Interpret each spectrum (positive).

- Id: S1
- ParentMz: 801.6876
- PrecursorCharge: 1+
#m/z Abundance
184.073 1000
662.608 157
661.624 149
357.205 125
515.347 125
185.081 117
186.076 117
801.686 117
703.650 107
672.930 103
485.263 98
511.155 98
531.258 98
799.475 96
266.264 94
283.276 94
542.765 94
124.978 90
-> [M+H]+ of SM 41:1;O2, C46H93N2O6P (rule-based lipid annotation). RT = 8.6 min.
Peak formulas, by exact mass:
  801.686: C46H94N2O6P+ precursor
  703.650: C41H88N2O4P+
  283.276: C17H35N2O+
  184.073: C5H15NO4P+

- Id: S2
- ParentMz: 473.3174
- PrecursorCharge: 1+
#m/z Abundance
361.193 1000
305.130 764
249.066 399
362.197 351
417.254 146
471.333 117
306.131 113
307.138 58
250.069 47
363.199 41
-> Likely formula C29H45O3P ([M+H]+, ion C29H46O3P+). Likely class: Benzene and substituted derivatives. (p = 0.92). RT = 9.8 min.
Peak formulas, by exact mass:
  417.254: C25H38O3P+
  361.193: C21H30O3P+
  305.130: C17H22O3P+
  249.066: C13H14O3P+
Possible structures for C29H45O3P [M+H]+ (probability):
  CC(C)(C)c1ccc(OP(C)(=O)Oc2ccc(C(C)(C)C)cc2C(C)(C)C)c(C(C)(C)C)c1 (0.25)
  bis(2,4-ditert-butylphenyl) methyl phosphite, COP(Oc1ccc(C(C)(C)C)cc1C(C)(C)C)Oc1ccc(C(C)(C)C)cc1C(C)(C)C (0.14)
  Cc1cc(C(C)(C)C)c(OP(O)Oc2ccc(C(C)(C)C)cc2C(C)(C)C)c(C(C)(C)C)c1 (0.11)
  none of these (0.50)

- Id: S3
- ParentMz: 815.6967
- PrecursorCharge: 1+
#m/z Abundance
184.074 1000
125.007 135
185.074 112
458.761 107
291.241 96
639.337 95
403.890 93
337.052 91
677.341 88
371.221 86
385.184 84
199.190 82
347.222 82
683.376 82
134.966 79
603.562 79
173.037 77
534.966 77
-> [M+H]+ of SM 42:1;O2, C47H95N2O6P (rule-based lipid annotation). RT = 7.3 min.
Peak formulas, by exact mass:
  291.241: C18H31N2O+
  184.074: C5H15NO4P+
  173.037: C7H10O3P+

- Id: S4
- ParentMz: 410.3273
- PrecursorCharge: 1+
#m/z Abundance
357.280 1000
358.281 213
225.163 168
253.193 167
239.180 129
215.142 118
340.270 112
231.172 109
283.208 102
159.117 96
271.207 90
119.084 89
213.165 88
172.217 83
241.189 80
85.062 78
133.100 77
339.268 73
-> Ion formula C24H44NO4+; adduct and structure open. Likely class: Steroids and steroid derivatives. (p = 0.96). RT = 5.6 min.
Peak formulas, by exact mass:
  357.280: C24H37O2+
  339.268: C24H35O+
  225.163: C17H21+
  215.142: C15H19O+
  213.165: C16H21+
  159.117: C12H15+
  133.100: C10H13+
Possible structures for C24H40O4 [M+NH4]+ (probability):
  Hyodeoxycholic acid, CC(CCC(=O)O)C1CCC2C3CC(O)C4CC(O)CCC4(C)C3CCC12C (0.06)
  ChenoDeoxyCholic acid, CC(CCC(=O)O)C1CCC2C3C(O)CC4CC(O)CCC4(C)C3CCC12C (0.04)
  none of these (0.90)

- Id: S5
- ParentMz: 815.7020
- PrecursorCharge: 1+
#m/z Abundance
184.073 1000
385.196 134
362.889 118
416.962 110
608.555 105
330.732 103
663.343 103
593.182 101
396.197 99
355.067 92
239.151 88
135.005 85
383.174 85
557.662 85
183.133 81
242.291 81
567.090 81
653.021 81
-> Fragments are those of a sphingomyelin. Mass fits SM 42:1;O2, C47H95N2O6P, as [M+H]+. RT = 7.4 min.
Peak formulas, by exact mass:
  239.151: C9H24N2O3P+
  184.073: C5H15NO4P+

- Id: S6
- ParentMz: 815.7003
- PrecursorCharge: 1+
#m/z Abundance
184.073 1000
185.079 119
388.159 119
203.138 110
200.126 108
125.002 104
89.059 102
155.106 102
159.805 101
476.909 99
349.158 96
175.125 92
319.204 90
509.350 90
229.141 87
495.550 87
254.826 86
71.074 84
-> Fragments are those of a sphingomyelin. Mass fits SM 42:1;O2, C47H95N2O6P, as [M+H]+. RT = 10.1 min.
Peak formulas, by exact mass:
  495.550: C34H71O+
  203.138: C9H19N2O3+
  184.073: C5H15NO4P+
  155.106: C9H15O2+

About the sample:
Organism listed for the study: Homo sapiens
MS platform: maXis
Preparation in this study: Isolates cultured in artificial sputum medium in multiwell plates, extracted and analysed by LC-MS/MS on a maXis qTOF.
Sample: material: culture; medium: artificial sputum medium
Dataset: CF Strains ASM Media
Repository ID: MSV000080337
